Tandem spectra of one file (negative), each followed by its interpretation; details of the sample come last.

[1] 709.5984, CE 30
519.515:3 537.525:8[C35H69O3-] 649.578:21[C41H77O5- loss of C2H4O2] 650.588:3 653.571:2 667.589:100[C41H79O6- loss of C2H2O] 668.592:15 709.599:91[C43H81O7- (precursor)]
Annotation: Ion formula C43H81O7-; adduct and structure open. Retention 999 s.

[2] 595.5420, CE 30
94.862:3 297.291:13[C18H37N2O-] 535.521:100[C34H67N2O2- loss of C2H4O2] 536.522:8
Annotation: Likely formula C34H68N2O2 ([M+CH3COO]-, ion C36H71N2O4-). Retention 901 s.
Candidates for C34H68N2O2 [M+CH3COO]-, with the chance of each: 18% N-[2-(hexadecanoylamino)ethyl]hexadecanamide, CCCCCCCCCCCCCCCC(=O)NCCNC(=O)CCCCCCCCCCCCCCC; 5% N-[1-(hexadecanoylamino)ethyl]hexadecanamide, CCCCCCCCCCCCCCCC(=O)NC(C)NC(=O)CCCCCCCCCCCCCCC; 77% not listed

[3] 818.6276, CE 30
267.234:8 281.249:100[C18H33O2-] 281.285:7[C19H37O-] 282.255:7 469.477:5[C34H61-] 591.503:7 744.596:35 745.590:9
Annotation: Ion formula C45H89NO9P-; adduct and structure open. Retention 939 s.

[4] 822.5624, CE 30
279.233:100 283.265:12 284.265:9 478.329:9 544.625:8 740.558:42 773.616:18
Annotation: Unassigned. Retention 914 s.

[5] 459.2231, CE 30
59.014:100[C2H3O2-] 97.066:35[C6H9O-] 113.061:41[C6H9O2-] 157.837:27 163.112:25[C11H15O-] 364.775:27 392.844:28 459.227:37[C22H35O10- (precursor)]
Annotation: Ion formula C22H35O10-; adduct and structure open. This ion alone may not settle the call. Retention 998 s.

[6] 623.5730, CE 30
297.292:10[C18H37N2O-] 325.321:8[C20H41N2O-] 563.553:100[C36H71N2O2- loss of C2H4O2] 564.556:14
Annotation: Ion formula C38H75N2O4-; adduct and structure open. Retention 1002 s.

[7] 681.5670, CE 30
190.940:2 275.807:2 509.495:7[C33H65O3-] 621.547:20[C39H73O5- loss of C2H4O2] 622.555:3 639.422:5 639.557:100[C39H75O6- loss of C2H2O] 640.562:18 681.569:79[C41H77O7- (precursor)]
Annotation: Ion formula C41H77O7-; adduct and structure open. Retention 914 s.

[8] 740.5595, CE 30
147.081:3 152.997:3 279.233:100[C18H31O2-] 280.235:3 291.234:10 305.249:100[C20H33O2-] 305.294:4 306.251:8 452.316:7[C22H47NO6P-] 478.331:5[C24H49NO6P-] 501.493:3 740.561:21[C42H79NO7P- (precursor)]
Annotation: Likely formula C42H80NO7P ([M-H]-, ion C42H79NO7P-). Retention 921 s.

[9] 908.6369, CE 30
121.030:21[C7H5O2-] 168.043:9[C4H11NO4P-] 224.069:10[C7H15NO5P-] 235.827:9 257.230:8 281.251:12 283.264:8[C18H35O2-] 301.217:100[C20H29O2-] 325.310:56[C21H41O2-] 509.874:9 550.388:12[C28H57NO7P-] 773.614:14 834.611:23
Annotation: Ion formula C51H91NO10P-; adduct and structure open. Retention 922 s.

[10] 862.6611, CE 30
101.024:33[C4H5O3-] 113.024:20[C5H5O3-] 119.035:38[C4H7O4-] 131.035:6[C5H7O4-] 143.035:9[C6H7O4-] 149.046:8[C5H9O5-] 161.046:5[C6H9O5-] 179.056:14[C6H11O6-] 309.315:4 355.324:6 410.364:100[C25H48NO3-] 411.368:8 622.580:3 640.590:14 723.791:3 802.453:3 802.641:58[C45H88NO10- loss of C2H4O2] 803.651:9
Annotation: Likely formula C45H89NO10 ([M+CH3COO]-, ion C47H92NO12-). Retention 929 s.

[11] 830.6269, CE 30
89.025:3 101.024:4 113.025:2 119.036:3 168.044:5[C4H11NO4P-] 281.249:100[C18H33O2-] 282.253:3 474.337:5 492.344:8 604.570:6 622.575:3 756.591:22[C43H83NO7P- loss of C3H6O2] 757.623:22 784.638:5
Annotation: Ion formula C46H89NO9P-; adduct and structure open. Class: Glycerophospholipids. Retention 967 s.

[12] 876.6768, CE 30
101.024:39[C4H5O3-] 113.024:29[C5H5O3-] 119.035:33[C4H7O4-] 143.035:5[C6H7O4-] 161.046:8[C6H9O5-] 179.057:18[C6H11O6-] 323.331:6 369.339:6 424.380:100[C26H50NO3-] 425.384:10 446.406:5 609.197:4 636.599:5 654.607:24 655.601:6 816.659:50[C46H90NO10- loss of C2H4O2] 817.664:15 862.997:5
Annotation: Likely formula C46H91NO10 ([M+CH3COO]-, ion C48H94NO12-). Retention 977 s.

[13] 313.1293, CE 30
59.014:100[C2H3O2-] 87.009:28[C3H3O3-] 91.022:42 253.989:23 255.197:20 274.038:20
Annotation: Ion formula C15H21O7-; adduct and structure open. This ion alone may not settle the call. Retention 894 s.

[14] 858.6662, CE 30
101.024:48[C4H5O3-] 113.024:24[C5H5O3-] 119.035:38[C4H7O4-] 143.035:8[C6H7O4-] 161.047:6 179.056:14[C6H11O6-] 225.222:5[C15H29O-] 266.250:12[C17H32NO-] 281.249:35[C18H33O2-] 323.333:5 339.328:11 394.368:13[C25H48NO2-] 618.583:86[C40H76NO3-] 619.587:13 636.594:49[C40H78NO4-] 637.601:7 798.647:100[C46H88NO9- loss of C2H4O2] 799.649:15
Annotation: Likely formula C46H89NO9 ([M+CH3COO]-, ion C48H92NO11-). Class: Fatty Acyls. Retention 1006 s.

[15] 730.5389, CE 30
140.012:5[C2H7NO4P-] 196.038:4 255.233:24[C16H31O2-] 267.233:100[C17H31O2-] 268.237:6 281.249:13[C18H33O2-] 282.252:12 283.264:36[C18H35O2-] 284.267:2 295.264:52[C19H35O2-] 296.267:4 452.278:2 480.309:4[C23H47NO7P-] 730.543:17[C40H77NO8P- (precursor)]
Annotation: [M-H]- of PE 35:1, C40H78NO8P (rule-based lipid annotation). Retention 916 s.

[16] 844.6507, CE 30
89.024:47[C3H5O3-] 101.024:46[C4H5O3-] 113.024:24[C5H5O3-] 119.035:44[C4H7O4-] 131.035:4[C5H7O4-] 143.035:7[C6H7O4-] 161.045:6[C6H9O5-] 179.056:14[C6H11O6-] 266.249:10[C17H32NO-] 309.316:8[C21H41O-] 355.322:8[C22H43O3-] 380.354:12[C24H46NO2-] 604.568:92[C39H74NO3-] 605.572:14 622.578:46[C39H76NO4-] 623.579:8 784.631:100[C45H86NO9- loss of C2H4O2] 785.635:18
Annotation: Likely formula C45H87NO9 ([M+CH3COO]-, ion C47H90NO11-). Retention 964 s.

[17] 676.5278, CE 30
152.179:2 227.173:4 227.202:100[C14H27O2-] 228.206:5 241.217:2 255.232:4 466.331:10[C23H49NO6P-] 676.532:12[C37H75NO7P- (precursor)]
Annotation: Ion formula C37H75NO7P-; adduct and structure open. Retention 914 s.

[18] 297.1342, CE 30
59.014:100[C2H3O2-] 130.083:70
Annotation: Ion formula C15H21O6-; adduct and structure open. This ion alone may not settle the call. Retention 927 s.

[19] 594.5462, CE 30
66.061:5 223.207:4[C15H27O-] 236.239:2 249.223:2[C17H29O-] 254.249:8[C16H32NO-] 266.250:2 281.285:13[C19H37O-] 284.258:3 309.279:5 326.307:4[C20H40NO2-] 327.290:7[C20H39O3-] 334.312:2[C22H40NO-] 352.322:15[C22H42NO2-] 368.317:6[C22H42NO3-] 546.527:11[C36H68NO2- loss of CH4O2] 562.524:2 576.536:5[C37H70NO3- loss of H2O] 594.547:100[C37H72NO4- (precursor)]
Annotation: Ion formula C37H72NO4-; adduct and structure open. Retention 947 s.

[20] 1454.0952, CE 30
279.233:100[C18H31O2-] 280.236:5 446.305:4 464.314:9[C23H47NO6P-] 726.544:29 727.544:3
Annotation: Ion formula C82H155N2O14P2-; adduct and structure open. This ion alone may not settle the call. Retention 928 s.

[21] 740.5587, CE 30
277.217:10[C18H29O2-] 281.249:100[C18H33O2-] 282.253:6 295.265:3 458.304:5[C24H45NO5P-] 476.316:8 740.562:11[C42H79NO7P- (precursor)]
Annotation: Tentative composition C42H79NO7P-. Retention 946 s.

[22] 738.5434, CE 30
279.233:7[C18H31O2-] 291.233:4 305.203:3 305.249:100[C20H33O2-] 306.252:6 432.288:3 450.299:10[C22H45NO6P-] 738.551:9[C42H77NO7P- (precursor)]
Annotation: Likely formula C42H78NO7P ([M-H]-, ion C42H77NO7P-). Class: Glycerophospholipids. Retention 900 s.

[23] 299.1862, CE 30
59.014:80[C2H3O2-] 87.009:72[C3H3O3-] 217.004:63 264.112:30 299.188:100[C16H27O5- (precursor)]
Annotation: Ion formula C16H27O5-; adduct and structure open. Retention 984 s.

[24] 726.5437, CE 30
140.012:2 279.233:100[C18H31O2-] 280.237:77 281.244:5 446.305:3 447.308:4 464.315:7[C23H47NO6P-] 465.319:9
Annotation: Likely formula C41H78NO7P ([M-H]-, ion C41H77NO7P-). Retention 926 s.

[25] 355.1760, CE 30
59.014:100[C2H3O2-] 85.929:41 103.977:40
Annotation: Ion formula C18H27O7-; adduct and structure open. This ion alone may not settle the call. Retention 895 s.

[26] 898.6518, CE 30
135.092:5 255.233:23[C16H31O2-] 281.250:15 285.310:5 305.249:100[C20H33O2-] 305.289:9 306.252:10 311.296:34[C20H39O2-] 651.761:5 781.591:6[C49H82O5P-] 824.621:21
Annotation: Fragments are those of a phosphatidylcholine. Mass fits PC 20:0_20:3, C48H90NO8P, as [M+CH3COO]-. Retention 975 s.

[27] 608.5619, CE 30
223.207:3[C15H27O-] 236.238:2[C16H30N-] 249.222:2[C17H29O-] 254.249:8[C16H32NO-] 266.249:2[C17H32NO-] 284.259:3[C17H34NO2-] 295.301:11[C20H39O-] 323.296:4[C21H39O2-] 340.322:4[C21H42NO2-] 341.306:7[C21H41O3-] 348.326:2[C23H42NO-] 366.338:15[C23H44NO2-] 382.332:7[C23H44NO3-] 384.348:2[C23H46NO3-] 560.541:9[C37H70NO2- loss of CH4O2] 576.537:3[C37H70NO3- loss of CH4O] 590.552:5[C38H72NO3- loss of H2O] 608.563:100[C38H74NO4- (precursor)]
Annotation: Ion formula C38H74NO4-; adduct and structure open. Retention 991 s.

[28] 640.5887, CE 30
241.217:7[C15H29O2-] 253.217:7[C16H29O2-] 270.244:4[C16H32NO2-] 302.270:2[C17H36NO3-] 309.316:11[C21H41O-] 337.311:2[C22H41O2-] 354.338:7[C22H44NO2-] 355.322:30[C22H43O3-] 356.325:3 380.353:3[C24H46NO2-] 396.349:2[C24H46NO3-] 398.364:20[C24H48NO3-] 399.367:2 410.364:15[C25H48NO3-] 411.368:2 604.568:2[C39H74NO3- loss of 2 H2O] 622.579:3[C39H76NO4- loss of H2O] 640.589:100[C39H78NO5- (precursor)]
Annotation: Ion formula C39H78NO5-; adduct and structure open. Retention 999 s.

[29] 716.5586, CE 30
121.030:4[C7H5O2-] 269.249:11[C17H33O2-] 281.249:100[C18H33O2-] 282.252:45 283.255:17 434.300:4 451.302:3 452.312:8 594.546:2 716.557:17[C40H79NO7P- (precursor)]
Annotation: Likely formula C40H80NO7P ([M-H]-, ion C40H79NO7P-). Retention 949 s.

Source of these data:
Organism or sample type: Caenorhabditis elegans
Acquired on: Thermo Orbitrap ID-X Tribrid
Preparation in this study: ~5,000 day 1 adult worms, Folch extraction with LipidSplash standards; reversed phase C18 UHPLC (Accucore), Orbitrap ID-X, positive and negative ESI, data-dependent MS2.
This injection: method: negative mode lipidomics, C18; medium: NGM plates with OP50, 51 mM NaCl; time: day 1 adult; genotype: osm-8(dr170) ptr-23(dr180) double mutant; material: whole worms (day 1 adults)
Project: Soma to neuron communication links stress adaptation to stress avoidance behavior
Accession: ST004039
